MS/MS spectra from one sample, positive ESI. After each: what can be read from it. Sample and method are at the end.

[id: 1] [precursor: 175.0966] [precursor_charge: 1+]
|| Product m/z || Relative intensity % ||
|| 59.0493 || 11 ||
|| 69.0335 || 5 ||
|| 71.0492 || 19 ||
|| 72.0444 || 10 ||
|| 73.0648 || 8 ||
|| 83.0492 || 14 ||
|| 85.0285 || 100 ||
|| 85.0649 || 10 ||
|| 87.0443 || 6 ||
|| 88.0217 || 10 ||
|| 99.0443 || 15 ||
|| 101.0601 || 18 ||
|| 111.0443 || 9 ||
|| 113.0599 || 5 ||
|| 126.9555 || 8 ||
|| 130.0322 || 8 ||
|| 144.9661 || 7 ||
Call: Composition C8H15O4+; not identified further. Confidence 1.00. Eluted at 1.9 min.
Peak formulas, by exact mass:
113.0599 C6H9O2+ (loss of C2H6O2)
111.0443 C6H7O2+ (loss of C2H8O2)
101.0601 C5H9O2+ (loss of C3H6O2)
99.0443 C5H7O2+ (loss of C3H8O2)
87.0443 C4H7O2+ (loss of C4H8O2)
85.0649 C5H9O+ (loss of C3H6O3)
85.0285 C4H5O2+ (loss of C4H10O2)
83.0492 C5H7O+ (loss of C3H8O3)
73.0648 C4H9O+ (loss of C4H6O3)
71.0492 C4H7O+ (loss of C4H8O3)
69.0335 C4H5O+ (loss of C4H10O3)
59.0493 C3H7O+ (loss of C5H8O3)

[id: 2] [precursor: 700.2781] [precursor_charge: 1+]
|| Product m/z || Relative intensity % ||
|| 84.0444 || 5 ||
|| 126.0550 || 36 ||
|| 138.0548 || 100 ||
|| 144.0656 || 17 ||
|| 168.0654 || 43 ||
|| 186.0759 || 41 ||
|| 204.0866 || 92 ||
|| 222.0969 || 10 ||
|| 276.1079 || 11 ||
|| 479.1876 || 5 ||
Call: Ion C27H46N3O18+, likely [M+H]+ of C27H45N3O18; structure open. Confidence 0.99. Eluted at 2.1 min.
Ranked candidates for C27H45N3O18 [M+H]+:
CC(=O)NC1C(O)OC(CO)C(OC2OC(CO)C(OC3OC(CO)C(O)C(O)C3NC(C)=O)C(OC(C)C(=O)O)C2NC(C)=O)C1O, p=47%
something else, p=53%
Peak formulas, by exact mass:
479.1876 C19H31N2O12+
276.1079 C11H18NO7+
222.0969 C8H16NO6+
204.0866 C8H14NO5+
186.0759 C8H12NO4+
168.0654 C8H10NO3+
144.0656 C6H10NO3+
138.0548 C7H8NO2+
126.0550 C6H8NO2+
84.0444 C4H6NO+

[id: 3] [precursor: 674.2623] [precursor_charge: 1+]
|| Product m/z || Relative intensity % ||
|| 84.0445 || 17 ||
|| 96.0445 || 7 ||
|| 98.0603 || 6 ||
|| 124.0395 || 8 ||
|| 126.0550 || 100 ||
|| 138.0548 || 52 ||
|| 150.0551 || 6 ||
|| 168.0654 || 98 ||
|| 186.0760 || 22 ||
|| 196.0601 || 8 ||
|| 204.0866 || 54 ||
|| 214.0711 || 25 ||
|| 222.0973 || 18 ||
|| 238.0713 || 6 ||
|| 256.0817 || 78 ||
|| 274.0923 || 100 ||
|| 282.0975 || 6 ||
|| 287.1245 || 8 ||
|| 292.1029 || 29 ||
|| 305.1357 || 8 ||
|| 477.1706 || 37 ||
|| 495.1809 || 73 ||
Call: Composition C25H44N3O18+; not identified further. Confidence 1.00. Eluted at 2.1 min.
Peak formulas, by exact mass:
495.1809 C19H31N2O13+ (loss of C6H13NO5)
477.1706 C19H29N2O12+ (loss of C6H15NO6)
305.1357 C12H21N2O7+
292.1029 C11H18NO8+
287.1245 C12H19N2O6+
282.0975 C13H16NO6+
274.0923 C11H16NO7+
256.0817 C11H14NO6+
238.0713 C11H12NO5+
222.0973 C8H16NO6+
214.0711 C9H12NO5+
204.0866 C8H14NO5+
196.0601 C9H10NO4+
186.0760 C8H12NO4+
168.0654 C8H10NO3+
150.0551 C8H8NO2+
138.0548 C7H8NO2+
126.0550 C6H8NO2+
124.0395 C6H6NO2+
98.0603 C5H8NO+
96.0445 C5H6NO+
84.0445 C4H6NO+

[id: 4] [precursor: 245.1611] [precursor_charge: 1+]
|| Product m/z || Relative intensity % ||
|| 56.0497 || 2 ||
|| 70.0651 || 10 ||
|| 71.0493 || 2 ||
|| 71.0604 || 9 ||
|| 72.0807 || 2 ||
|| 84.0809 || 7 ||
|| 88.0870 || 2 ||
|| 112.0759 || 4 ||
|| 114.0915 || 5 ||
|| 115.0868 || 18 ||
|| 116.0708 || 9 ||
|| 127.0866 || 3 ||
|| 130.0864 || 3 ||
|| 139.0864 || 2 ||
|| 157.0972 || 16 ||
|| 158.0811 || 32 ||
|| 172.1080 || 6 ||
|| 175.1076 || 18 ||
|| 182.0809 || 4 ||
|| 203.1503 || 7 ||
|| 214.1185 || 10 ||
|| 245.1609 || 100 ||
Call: Ion C10H21N4O3+, likely [M+H]+ of C10H20N4O3; structure open. Confidence 0.98. Eluted at 2.1 min.
Ranked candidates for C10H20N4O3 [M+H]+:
CN=C(NC)NCCCC(NC(C)=O)C(=O)O (in silico), p=23%
something else, p=77%
Peak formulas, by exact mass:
245.1609 C10H21N4O3+ (precursor)
214.1185 C9H16N3O3+ (loss of CH5N)
203.1503 C8H19N4O2+ (loss of C2H2O)
175.1076 C7H15N2O3+ (loss of C3H6N2)
172.1080 C7H14N3O2+ (loss of C3H7NO)
158.0811 C7H12NO3+ (loss of C3H9N3)
157.0972 C7H13N2O2+ (loss of C3H8N2O)
139.0864 C7H11N2O+ (loss of C3H10N2O2)
130.0864 C6H12NO2+ (loss of C4H9N3O)
127.0866 C6H11N2O+ (loss of C4H10N2O2)
116.0708 C5H10NO2+ (loss of C5H11N3O)
115.0868 C5H11N2O+ (loss of C5H10N2O2)
114.0915 C6H12NO+ (loss of C4H9N3O2)
112.0759 C6H10NO+ (loss of C4H11N3O2)
88.0870 C3H10N3+ (loss of C7H11NO3)
84.0809 C5H10N+ (loss of C5H11N3O3)
72.0807 C4H10N+ (loss of C6H11N3O3)
71.0604 C3H7N2+ (loss of C7H14N2O3)
71.0493 C4H7O+ (loss of C6H14N4O2)
70.0651 C4H8N+ (loss of C6H13N3O3)
56.0497 C3H6N+ (loss of C7H15N3O3)

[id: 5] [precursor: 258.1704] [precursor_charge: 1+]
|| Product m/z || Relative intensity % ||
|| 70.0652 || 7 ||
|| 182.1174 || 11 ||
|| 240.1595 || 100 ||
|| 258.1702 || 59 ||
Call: Ion C13H24NO4+, likely [M+H]+ of C13H23NO4; structure open. Confidence 0.88. Eluted at 2.2 min.
Peak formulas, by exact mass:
258.1702 C13H24NO4+ (precursor)
240.1595 C13H22NO3+ (loss of H2O)
182.1174 C10H16NO2+ (loss of C3H8O2)
70.0652 C4H8N+ (loss of C9H16O4)

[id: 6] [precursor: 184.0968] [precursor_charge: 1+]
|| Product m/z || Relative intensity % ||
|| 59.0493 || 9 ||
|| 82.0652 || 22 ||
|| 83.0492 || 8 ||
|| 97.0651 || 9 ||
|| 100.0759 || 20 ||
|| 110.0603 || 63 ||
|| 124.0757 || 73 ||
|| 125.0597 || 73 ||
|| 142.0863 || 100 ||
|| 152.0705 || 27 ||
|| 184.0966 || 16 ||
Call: Composition C9H14NO3+; not identified further. Possibly formed in the source. Confidence 0.99. Eluted at 2.2 min.
Peak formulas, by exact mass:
184.0966 C9H14NO3+ (precursor)
152.0705 C8H10NO2+ (loss of CH4O)
142.0863 C7H12NO2+ (loss of C2H2O)
125.0597 C7H9O2+ (loss of C2H5NO)
124.0757 C7H10NO+ (loss of C2H4O2)
110.0603 C6H8NO+ (loss of C3H6O2)
100.0759 C5H10NO+ (loss of C4H4O2)
97.0651 C6H9O+ (loss of C3H5NO2)
83.0492 C5H7O+ (loss of C4H7NO2)
82.0652 C5H8N+ (loss of C4H6O3)
59.0493 C3H7O+ (loss of C6H7NO2)

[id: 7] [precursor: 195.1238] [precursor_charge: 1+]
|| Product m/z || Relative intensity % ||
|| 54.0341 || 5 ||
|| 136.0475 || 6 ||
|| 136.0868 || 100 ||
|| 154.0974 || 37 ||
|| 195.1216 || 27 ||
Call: Composition C9H15N4O+; not identified further. Confidence 0.96. Eluted at 2.2 min.
Peak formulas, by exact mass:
154.0974 C7H12N3O+ (loss of C2H3N)
136.0868 C7H10N3+ (loss of C2H5NO)
54.0341 C3H4N+ (loss of C6H11N3O)

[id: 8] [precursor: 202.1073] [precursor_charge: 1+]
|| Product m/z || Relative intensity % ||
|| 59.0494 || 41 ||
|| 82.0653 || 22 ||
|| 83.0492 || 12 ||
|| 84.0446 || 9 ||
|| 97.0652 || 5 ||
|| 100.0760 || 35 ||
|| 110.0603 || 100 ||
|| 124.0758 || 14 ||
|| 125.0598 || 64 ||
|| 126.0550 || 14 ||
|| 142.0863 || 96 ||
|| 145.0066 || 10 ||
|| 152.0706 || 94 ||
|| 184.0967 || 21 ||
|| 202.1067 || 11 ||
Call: Composition C9H16NO4+; not identified further. Confidence 0.93. Eluted at 2.2 min.
Peak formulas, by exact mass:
202.1067 C9H16NO4+ (precursor)
184.0967 C9H14NO3+ (loss of H2O)
152.0706 C8H10NO2+ (loss of CH6O2)
142.0863 C7H12NO2+ (loss of C2H4O2)
126.0550 C6H8NO2+ (loss of C3H8O2)
125.0598 C7H9O2+ (loss of C2H7NO2)
124.0758 C7H10NO+ (loss of C2H6O3)
110.0603 C6H8NO+ (loss of C3H8O3)
100.0760 C5H10NO+ (loss of C4H6O3)
97.0652 C6H9O+ (loss of C3H7NO3)
84.0446 C4H6NO+ (loss of C5H10O3)
83.0492 C5H7O+ (loss of C4H9NO3)
82.0653 C5H8N+ (loss of C4H8O4)
59.0494 C3H7O+ (loss of C6H9NO3)

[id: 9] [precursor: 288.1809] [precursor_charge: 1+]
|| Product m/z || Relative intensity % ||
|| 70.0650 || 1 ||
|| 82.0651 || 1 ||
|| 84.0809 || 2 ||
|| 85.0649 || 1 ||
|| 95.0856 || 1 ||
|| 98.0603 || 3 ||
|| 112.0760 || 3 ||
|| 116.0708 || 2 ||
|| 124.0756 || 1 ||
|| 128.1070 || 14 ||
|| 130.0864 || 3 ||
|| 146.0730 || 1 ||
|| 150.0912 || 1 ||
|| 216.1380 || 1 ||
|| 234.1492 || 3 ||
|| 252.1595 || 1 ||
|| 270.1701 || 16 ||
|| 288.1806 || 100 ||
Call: Ion C14H26NO5+, likely [M+H]+ of C14H25NO5; structure open. Confidence 0.89. Eluted at 2.2 min.
Peak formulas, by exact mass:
288.1806 C14H26NO5+ (precursor)
270.1701 C14H24NO4+ (loss of H2O)
252.1595 C14H22NO3+ (loss of 2 H2O)
234.1492 C14H20NO2+ (loss of 3 H2O)
216.1380 C14H18NO+ (loss of H8O4)
150.0912 C9H12NO+ (loss of C5H14O4)
130.0864 C6H12NO2+ (loss of C8H14O3)
128.1070 C7H14NO+ (loss of C7H12O4)
124.0756 C7H10NO+ (loss of C7H16O4)
116.0708 C5H10NO2+ (loss of C9H16O3)
112.0760 C6H10NO+ (loss of C8H16O4)
98.0603 C5H8NO+ (loss of C9H18O4)
95.0856 C7H11+ (loss of C7H15NO5)
85.0649 C5H9O+
84.0809 C5H10N+
82.0651 C5H8N+
70.0650 C4H8N+

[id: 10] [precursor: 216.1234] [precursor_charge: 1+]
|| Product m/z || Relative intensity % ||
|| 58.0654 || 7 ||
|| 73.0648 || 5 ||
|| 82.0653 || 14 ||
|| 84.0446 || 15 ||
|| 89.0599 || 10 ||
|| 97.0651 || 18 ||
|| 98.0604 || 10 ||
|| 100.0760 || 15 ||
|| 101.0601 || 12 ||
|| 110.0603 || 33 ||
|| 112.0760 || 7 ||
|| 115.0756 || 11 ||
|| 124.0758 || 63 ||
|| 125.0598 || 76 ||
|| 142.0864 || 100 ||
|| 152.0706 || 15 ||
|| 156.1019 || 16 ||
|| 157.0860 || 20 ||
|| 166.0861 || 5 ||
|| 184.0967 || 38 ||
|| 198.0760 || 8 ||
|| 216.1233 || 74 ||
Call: Composition C10H18NO4+; not identified further. Confidence 1.00. Eluted at 2.2 min.
Ranked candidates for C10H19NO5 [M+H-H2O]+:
N-(4-hydroxy-5,6-dimethoxy-2-methyloxan-3-yl)acetamide, COC1OC(C)C(NC(C)=O)C(O)C1OC, p=15%
COC1C(O)OC(C)C(NC(C)=O)C1OC (in silico), p=5%
something else, p=80%
Peak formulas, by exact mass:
216.1233 C10H18NO4+ (precursor)
184.0967 C9H14NO3+ (loss of CH4O)
166.0861 C9H12NO2+ (loss of CH6O2)
157.0860 C8H13O3+ (loss of C2H5NO)
156.1019 C8H14NO2+ (loss of C2H4O2)
152.0706 C8H10NO2+ (loss of C2H8O2)
142.0864 C7H12NO2+ (loss of C3H6O2)
125.0598 C7H9O2+ (loss of C3H9NO2)
124.0758 C7H10NO+ (loss of C3H8O3)
115.0756 C6H11O2+ (loss of C4H7NO2)
112.0760 C6H10NO+ (loss of C4H8O3)
110.0603 C6H8NO+ (loss of C4H10O3)
101.0601 C5H9O2+ (loss of C5H9NO2)
100.0760 C5H10NO+ (loss of C5H8O3)
98.0604 C5H8NO+ (loss of C5H10O3)
97.0651 C6H9O+ (loss of C4H9NO3)
89.0599 C4H9O2+ (loss of C6H9NO2)
84.0446 C4H6NO+ (loss of C6H12O3)
82.0653 C5H8N+ (loss of C5H10O4)
73.0648 C4H9O+ (loss of C6H9NO3)
58.0654 C3H8N+ (loss of C7H10O4)

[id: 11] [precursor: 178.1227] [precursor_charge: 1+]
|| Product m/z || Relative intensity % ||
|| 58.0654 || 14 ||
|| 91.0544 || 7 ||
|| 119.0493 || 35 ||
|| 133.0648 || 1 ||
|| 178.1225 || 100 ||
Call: Composition C11H16NO+; not identified further. Confidence 1.00. Eluted at 2.3 min.
Ranked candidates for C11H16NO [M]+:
(3-formylphenyl)methyl-trimethylazanium, C[N+](C)(C)Cc1cccc(C=O)c1, p=31%
(2-formylphenyl)methyl-trimethylazanium, C[N+](C)(C)Cc1ccccc1C=O, p=27%
trimethyl(phenacyl)azanium, C[N+](C)(C)CC(=O)c1ccccc1, p=16%
(4-formylphenyl)methyl-trimethylazanium, C[N+](C)(C)Cc1ccc(C=O)cc1, p=4%
something else, p=22%
Peak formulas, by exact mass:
178.1225 C11H16NO+ (precursor)
133.0648 C9H9O+ (loss of C2H7N)
119.0493 C8H7O+ (loss of C3H9N)
91.0544 C7H7+ (loss of C4H9NO)
58.0654 C3H8N+ (loss of C8H8O)

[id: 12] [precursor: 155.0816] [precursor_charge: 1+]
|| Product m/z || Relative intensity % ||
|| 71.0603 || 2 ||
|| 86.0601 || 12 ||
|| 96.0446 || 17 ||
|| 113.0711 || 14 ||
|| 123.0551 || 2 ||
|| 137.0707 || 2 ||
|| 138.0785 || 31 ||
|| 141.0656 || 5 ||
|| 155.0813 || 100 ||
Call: Ion C7H11N2O2+, likely [M+H]+ of C7H10N2O2; structure open. Confidence 0.91. Eluted at 2.3 min.
Peak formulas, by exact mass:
155.0813 C7H11N2O2+ (precursor)
141.0656 C6H9N2O2+ (loss of CH2)
138.0785 C7H10N2O+•
137.0707 C7H9N2O+ (loss of H2O)
123.0551 C6H7N2O+ (loss of CH4O)
113.0711 C5H9N2O+ (loss of C2H2O)
96.0446 C5H6NO+ (loss of C2H5NO)
86.0601 C4H8NO+ (loss of C3H3NO)
71.0603 C3H7N2+ (loss of C4H4O2)

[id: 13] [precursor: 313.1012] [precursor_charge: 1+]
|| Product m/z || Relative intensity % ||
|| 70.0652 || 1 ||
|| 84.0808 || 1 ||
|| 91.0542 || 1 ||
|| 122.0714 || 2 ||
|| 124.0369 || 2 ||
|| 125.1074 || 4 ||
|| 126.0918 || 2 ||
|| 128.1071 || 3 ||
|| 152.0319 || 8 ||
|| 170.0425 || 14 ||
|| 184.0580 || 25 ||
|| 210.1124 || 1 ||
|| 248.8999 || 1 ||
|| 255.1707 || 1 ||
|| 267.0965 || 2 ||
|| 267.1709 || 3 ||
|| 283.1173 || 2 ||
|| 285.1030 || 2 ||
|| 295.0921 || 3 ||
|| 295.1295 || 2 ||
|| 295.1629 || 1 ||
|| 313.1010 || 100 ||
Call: Ion C11H18N2NaO7+, likely [M+Na]+ of C11H18N2O7; structure open. Confidence 0.97. Eluted at 2.3 min.
Peak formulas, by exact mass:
313.1010 C11H18N2NaO7+ (precursor)
267.0965 C10H16N2NaO5+ (loss of CH2O2)
184.0580 C6H11NNaO4+ (loss of C5H7NO3)
170.0425 C5H9NNaO4+ (loss of C6H9NO3)
152.0319 C5H7NNaO3+ (loss of C6H11NO4)
128.1071 C7H14NO+ (loss of C4H4NNaO6)
126.0918 C7H12NO+ (loss of C4H6NNaO6)
125.1074 C7H13N2+ (loss of C4H5NaO7)
124.0369 C4H7NNaO2+ (loss of C7H11NO5)
91.0542 C7H7+
84.0808 C5H10N+
70.0652 C4H8N+

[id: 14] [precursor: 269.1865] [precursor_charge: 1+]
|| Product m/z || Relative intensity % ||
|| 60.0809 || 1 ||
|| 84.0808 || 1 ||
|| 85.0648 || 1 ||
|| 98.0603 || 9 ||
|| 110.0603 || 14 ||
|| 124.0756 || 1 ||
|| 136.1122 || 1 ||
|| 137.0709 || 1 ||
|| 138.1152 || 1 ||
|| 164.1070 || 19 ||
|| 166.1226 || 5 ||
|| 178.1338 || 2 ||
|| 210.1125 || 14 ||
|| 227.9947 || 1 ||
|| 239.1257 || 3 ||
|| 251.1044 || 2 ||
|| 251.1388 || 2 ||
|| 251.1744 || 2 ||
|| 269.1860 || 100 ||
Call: Composition C14H25N2O3+; not identified further. Confidence 0.94. Eluted at 2.4 min.
Peak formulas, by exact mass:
269.1860 C14H25N2O3+ (precursor)
251.1744 C14H23N2O2+ (loss of H2O)
210.1125 C11H16NO3+ (loss of C3H9N)
166.1226 C10H16NO+ (loss of C4H9NO2)
164.1070 C10H14NO+ (loss of C4H11NO2)
137.0709 C7H9N2O+ (loss of C7H16O2)
136.1122 C9H14N+ (loss of C5H11NO3)
124.0756 C7H10NO+ (loss of C7H15NO2)
110.0603 C6H8NO+ (loss of C8H17NO2)
98.0603 C5H8NO+ (loss of C9H17NO2)
85.0648 C5H9O+ (loss of C9H16N2O2)
84.0808 C5H10N+ (loss of C9H15NO3)
60.0809 C3H10N+

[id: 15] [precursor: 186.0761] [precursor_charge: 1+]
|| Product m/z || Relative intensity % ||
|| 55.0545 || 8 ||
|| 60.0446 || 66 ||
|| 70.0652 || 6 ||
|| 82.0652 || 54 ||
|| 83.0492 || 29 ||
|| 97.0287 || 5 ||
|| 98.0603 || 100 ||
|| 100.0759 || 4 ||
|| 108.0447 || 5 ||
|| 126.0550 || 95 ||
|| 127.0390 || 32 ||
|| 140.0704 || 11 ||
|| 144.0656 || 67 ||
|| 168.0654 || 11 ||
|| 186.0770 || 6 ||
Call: Composition C8H12NO4+; not identified further. Confidence 1.00. Eluted at 2.4 min.
Peak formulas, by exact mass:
186.0770 C8H12NO4+ (precursor)
168.0654 C8H10NO3+ (loss of H2O)
144.0656 C6H10NO3+ (loss of C2H2O)
140.0704 C7H10NO2+ (loss of CH2O2)
127.0390 C6H7O3+ (loss of C2H5NO)
126.0550 C6H8NO2+ (loss of C2H4O2)
108.0447 C6H6NO+ (loss of C2H6O3)
100.0759 C5H10NO+ (loss of C3H2O3)
98.0603 C5H8NO+ (loss of C3H4O3)
97.0287 C5H5O2+ (loss of C3H7NO2)
83.0492 C5H7O+ (loss of C3H5NO3)
82.0652 C5H8N+ (loss of C3H4O4)
70.0652 C4H8N+ (loss of C4H4O4)
60.0446 C2H6NO+ (loss of C6H6O3)
55.0545 C4H7+ (loss of C4H5NO4)

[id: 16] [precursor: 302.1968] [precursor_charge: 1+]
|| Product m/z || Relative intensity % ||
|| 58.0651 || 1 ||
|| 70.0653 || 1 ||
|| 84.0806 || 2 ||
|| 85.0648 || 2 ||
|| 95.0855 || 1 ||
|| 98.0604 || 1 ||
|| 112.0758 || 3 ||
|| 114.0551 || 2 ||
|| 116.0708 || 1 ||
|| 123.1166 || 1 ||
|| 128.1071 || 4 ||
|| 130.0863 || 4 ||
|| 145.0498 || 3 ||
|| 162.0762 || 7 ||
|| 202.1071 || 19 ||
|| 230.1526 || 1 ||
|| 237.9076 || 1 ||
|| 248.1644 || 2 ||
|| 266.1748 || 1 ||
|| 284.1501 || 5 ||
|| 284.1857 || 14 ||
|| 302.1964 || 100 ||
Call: Ion C15H28NO5+, likely [M+H]+ of C15H27NO5; structure open. Confidence 0.92. Eluted at 2.4 min.
Ranked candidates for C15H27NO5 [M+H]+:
CC1(C)CC(O)CC(C)(C)N1CCOC(=O)CCC(=O)O, p=27%
CC1(C)CC(O)CC(C)(C)N1C(CCCC(=O)O)C(=O)O (in silico), p=12%
CC1(C)CC(O)CC(C)(C)N1CCOC(=O)CCOC=O, p=4%
something else, p=57%
Peak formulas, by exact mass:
302.1964 C15H28NO5+ (precursor)
284.1857 C15H26NO4+ (loss of H2O)
266.1748 C15H24NO3+ (loss of 2 H2O)
248.1644 C15H22NO2+ (loss of 3 H2O)
230.1526 C15H20NO+ (loss of H8O4)
202.1071 C9H16NO4+ (loss of C6H12O)
162.0762 C6H12NO4+ (loss of C9H16O)
145.0498 C6H9O4+ (loss of C9H19NO)
130.0863 C6H12NO2+ (loss of C9H16O3)
128.1071 C7H14NO+ (loss of C8H14O4)
123.1166 C9H15+ (loss of C6H13NO5)
116.0708 C5H10NO2+ (loss of C10H18O3)
114.0551 C5H8NO2+ (loss of C10H20O3)
112.0758 C6H10NO+ (loss of C9H18O4)
98.0604 C5H8NO+
95.0855 C7H11+
85.0648 C5H9O+
84.0806 C5H10N+
70.0653 C4H8N+
58.0651 C3H8N+

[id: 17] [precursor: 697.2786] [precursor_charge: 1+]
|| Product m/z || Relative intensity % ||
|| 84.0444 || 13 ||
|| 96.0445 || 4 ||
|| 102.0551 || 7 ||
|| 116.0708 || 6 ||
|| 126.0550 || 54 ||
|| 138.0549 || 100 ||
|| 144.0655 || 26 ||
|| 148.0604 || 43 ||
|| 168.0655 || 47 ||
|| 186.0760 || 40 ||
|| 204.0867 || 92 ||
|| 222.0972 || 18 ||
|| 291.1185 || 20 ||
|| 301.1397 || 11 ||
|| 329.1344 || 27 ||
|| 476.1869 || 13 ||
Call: Ion C27H45N4O17+, likely [M+H]+ of C27H44N4O17; structure open. Confidence 0.92. Eluted at 2.4 min.
Ranked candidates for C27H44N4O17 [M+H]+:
(NAG)(NAM)-Ae, CC(=O)NC1C(OC2C(CO)OC(O)C(NC(C)=O)C2OC(C)C(=O)NC(C)C(=O)NC(CCC(=O)O)C(=O)O)OC(CO)C(O)C1O, p=36%
something else, p=64%
Peak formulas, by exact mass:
476.1869 C19H30N3O11+
301.1397 C13H21N2O6+
222.0972 C8H16NO6+
204.0867 C8H14NO5+
186.0760 C8H12NO4+
168.0655 C8H10NO3+
148.0604 C5H10NO4+
144.0655 C6H10NO3+
138.0549 C7H8NO2+
126.0550 C6H8NO2+
116.0708 C5H10NO2+
102.0551 C4H8NO2+
96.0445 C5H6NO+
84.0444 C4H6NO+

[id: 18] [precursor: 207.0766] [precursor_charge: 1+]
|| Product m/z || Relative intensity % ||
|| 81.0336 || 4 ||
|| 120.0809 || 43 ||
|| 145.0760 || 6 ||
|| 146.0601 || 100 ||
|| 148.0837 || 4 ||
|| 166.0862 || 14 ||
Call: Ion formula probably C10H11N2O3+. Confidence 0.71. Eluted at 2.4 min.
Ranked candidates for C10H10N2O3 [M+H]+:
2-amino-2-[2-(4-hydroxyphenyl)ethenylimino]acetic acid, N=C(NC=Cc1ccc(O)cc1)C(=O)O, p=10%
something else, p=90%
Peak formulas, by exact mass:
146.0601 C9H8NO+ (loss of CH3NO2)
145.0760 C9H9N2+ (loss of CH2O3)
120.0809 C8H10N+ (loss of C2HNO3)
81.0336 C5H5O+ (loss of C5H6N2O2)

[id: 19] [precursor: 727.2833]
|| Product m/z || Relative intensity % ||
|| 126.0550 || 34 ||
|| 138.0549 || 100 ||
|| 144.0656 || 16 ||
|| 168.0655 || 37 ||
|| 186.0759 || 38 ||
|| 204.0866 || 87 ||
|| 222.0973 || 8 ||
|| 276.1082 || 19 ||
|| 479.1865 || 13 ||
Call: No annotation. Eluted at 2.4 min.

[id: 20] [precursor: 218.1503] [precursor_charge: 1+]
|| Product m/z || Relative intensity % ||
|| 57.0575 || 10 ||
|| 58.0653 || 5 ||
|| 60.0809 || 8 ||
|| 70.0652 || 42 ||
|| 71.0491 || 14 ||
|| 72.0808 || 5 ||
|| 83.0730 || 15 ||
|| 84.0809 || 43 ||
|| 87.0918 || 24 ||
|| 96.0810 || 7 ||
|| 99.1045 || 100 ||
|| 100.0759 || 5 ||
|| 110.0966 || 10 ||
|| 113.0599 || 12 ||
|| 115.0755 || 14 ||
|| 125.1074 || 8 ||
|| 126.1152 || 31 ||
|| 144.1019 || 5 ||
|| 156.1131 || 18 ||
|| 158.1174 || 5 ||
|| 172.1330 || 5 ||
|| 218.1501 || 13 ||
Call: Ion formula probably C9H20N3O3+. Confidence 0.55. Eluted at 2.4 min.
Peak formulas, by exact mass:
218.1501 C9H20N3O3+ (precursor)
156.1131 C7H14N3O+ (loss of C2H6O2)
144.1019 C7H14NO2+ (loss of C2H6N2O)
125.1074 C7H13N2+ (loss of C2H7NO3)
115.0755 C6H11O2+ (loss of C3H9N3O)
113.0599 C6H9O2+ (loss of C3H11N3O)
110.0966 C7H12N+ (loss of C2H8N2O3)
100.0759 C5H10NO+ (loss of C4H10N2O2)
96.0810 C6H10N+ (loss of C3H10N2O3)
87.0918 C4H11N2+ (loss of C5H9NO3)
84.0809 C5H10N+ (loss of C4H10N2O3)
72.0808 C4H10N+ (loss of C5H10N2O3)
71.0491 C4H7O+ (loss of C5H13N3O2)
70.0652 C4H8N+ (loss of C5H12N2O3)
60.0809 C3H10N+ (loss of C6H10N2O3)
58.0653 C3H8N+ (loss of C6H12N2O3)

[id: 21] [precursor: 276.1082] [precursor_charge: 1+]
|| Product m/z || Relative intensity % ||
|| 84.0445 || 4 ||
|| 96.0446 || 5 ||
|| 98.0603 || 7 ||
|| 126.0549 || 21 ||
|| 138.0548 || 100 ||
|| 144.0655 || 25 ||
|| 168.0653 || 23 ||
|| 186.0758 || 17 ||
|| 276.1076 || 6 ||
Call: Composition C11H18NO7+; not identified further. Confidence 1.00. Eluted at 2.4 min.
Peak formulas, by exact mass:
276.1076 C11H18NO7+ (precursor)
186.0758 C8H12NO4+ (loss of C3H6O3)
168.0653 C8H10NO3+ (loss of C3H8O4)
144.0655 C6H10NO3+ (loss of C5H8O4)
138.0548 C7H8NO2+ (loss of C4H10O5)
126.0549 C6H8NO2+ (loss of C5H10O5)
98.0603 C5H8NO+ (loss of C6H10O6)
96.0446 C5H6NO+ (loss of C6H12O6)
84.0445 C4H6NO+ (loss of C7H12O6)

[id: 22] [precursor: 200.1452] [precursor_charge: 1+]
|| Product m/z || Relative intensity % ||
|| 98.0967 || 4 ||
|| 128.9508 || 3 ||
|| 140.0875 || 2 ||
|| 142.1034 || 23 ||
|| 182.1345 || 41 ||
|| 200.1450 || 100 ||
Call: Putatively Triisopropanolamine borate (C9H18BNO3, [M+H]+): CC1CN2CC(C)OB(O1)OC(C)C2 Regioisomers cannot be ruled out by MS2. Eluted at 2.5 min.

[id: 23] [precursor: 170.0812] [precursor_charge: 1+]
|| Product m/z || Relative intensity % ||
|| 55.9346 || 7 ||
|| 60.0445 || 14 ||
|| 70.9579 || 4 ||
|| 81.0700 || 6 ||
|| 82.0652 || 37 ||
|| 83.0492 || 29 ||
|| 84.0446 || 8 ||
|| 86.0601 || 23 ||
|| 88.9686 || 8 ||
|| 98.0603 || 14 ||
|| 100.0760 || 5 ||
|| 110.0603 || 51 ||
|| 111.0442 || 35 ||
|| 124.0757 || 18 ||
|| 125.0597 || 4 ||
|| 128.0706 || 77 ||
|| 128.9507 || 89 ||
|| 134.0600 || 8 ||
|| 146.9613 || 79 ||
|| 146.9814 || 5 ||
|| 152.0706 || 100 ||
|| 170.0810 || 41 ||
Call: Composition C8H12NO3+; not identified further. Confidence 1.00. Eluted at 2.5 min.
Peak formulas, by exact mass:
170.0810 C8H12NO3+ (precursor)
152.0706 C8H10NO2+ (loss of H2O)
134.0600 C8H8NO+ (loss of 2 H2O)
128.0706 C6H10NO2+ (loss of C2H2O)
125.0597 C7H9O2+ (loss of CH3NO)
124.0757 C7H10NO+ (loss of CH2O2)
111.0442 C6H7O2+ (loss of C2H5NO)
110.0603 C6H8NO+ (loss of C2H4O2)
100.0760 C5H10NO+ (loss of C3H2O2)
98.0603 C5H8NO+ (loss of C3H4O2)
86.0601 C4H8NO+ (loss of C4H4O2)
84.0446 C4H6NO+ (loss of C4H6O2)
83.0492 C5H7O+ (loss of C3H5NO2)
82.0652 C5H8N+ (loss of C3H4O3)
81.0700 C6H9+ (loss of C2H3NO3)
60.0445 C2H6NO+ (loss of C6H6O2)

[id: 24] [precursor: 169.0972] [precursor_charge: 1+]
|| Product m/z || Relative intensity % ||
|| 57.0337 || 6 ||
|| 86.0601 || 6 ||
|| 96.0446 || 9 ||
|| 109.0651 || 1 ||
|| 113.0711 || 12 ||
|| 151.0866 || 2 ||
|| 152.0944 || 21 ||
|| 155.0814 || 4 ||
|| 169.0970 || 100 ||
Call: Ion C8H13N2O2+, likely [M+H]+ of C8H12N2O2; structure open. Confidence 0.87. Eluted at 2.6 min.
Peak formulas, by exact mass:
169.0970 C8H13N2O2+ (precursor)
155.0814 C7H11N2O2+ (loss of CH2)
152.0944 C8H12N2O+•
151.0866 C8H11N2O+ (loss of H2O)
113.0711 C5H9N2O+ (loss of C3H4O)
109.0651 C7H9O+ (loss of CH4N2O)
96.0446 C5H6NO+ (loss of C3H7NO)
86.0601 C4H8NO+ (loss of C4H5NO)
57.0337 C3H5O+ (loss of C5H8N2O)

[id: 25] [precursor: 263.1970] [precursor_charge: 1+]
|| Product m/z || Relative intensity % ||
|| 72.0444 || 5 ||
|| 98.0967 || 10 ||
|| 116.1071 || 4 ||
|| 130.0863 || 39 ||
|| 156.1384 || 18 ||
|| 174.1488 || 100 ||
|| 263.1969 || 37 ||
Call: Ion C12H27N2O4+, likely [M+H]+ of C12H26N2O4; structure open. Confidence 0.98. Eluted at 2.6 min.
Peak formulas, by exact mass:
263.1969 C12H27N2O4+ (precursor)
174.1488 C9H20NO2+ (loss of C3H7NO2)
156.1384 C9H18NO+ (loss of C3H9NO3)
130.0863 C6H12NO2+ (loss of C6H15NO2)
116.1071 C6H14NO+ (loss of C6H13NO3)
98.0967 C6H12N+ (loss of C6H15NO4)
72.0444 C3H6NO+ (loss of C9H21NO3)

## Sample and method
Species named by the depositors: Cyanobacteria
MS platform: Q Exactive
Preparation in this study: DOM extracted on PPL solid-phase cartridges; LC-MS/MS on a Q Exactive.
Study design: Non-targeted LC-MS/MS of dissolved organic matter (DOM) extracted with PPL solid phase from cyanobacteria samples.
Extract: PPL solid phase extraction
Material: dissolved organic matter PPL extract
Project: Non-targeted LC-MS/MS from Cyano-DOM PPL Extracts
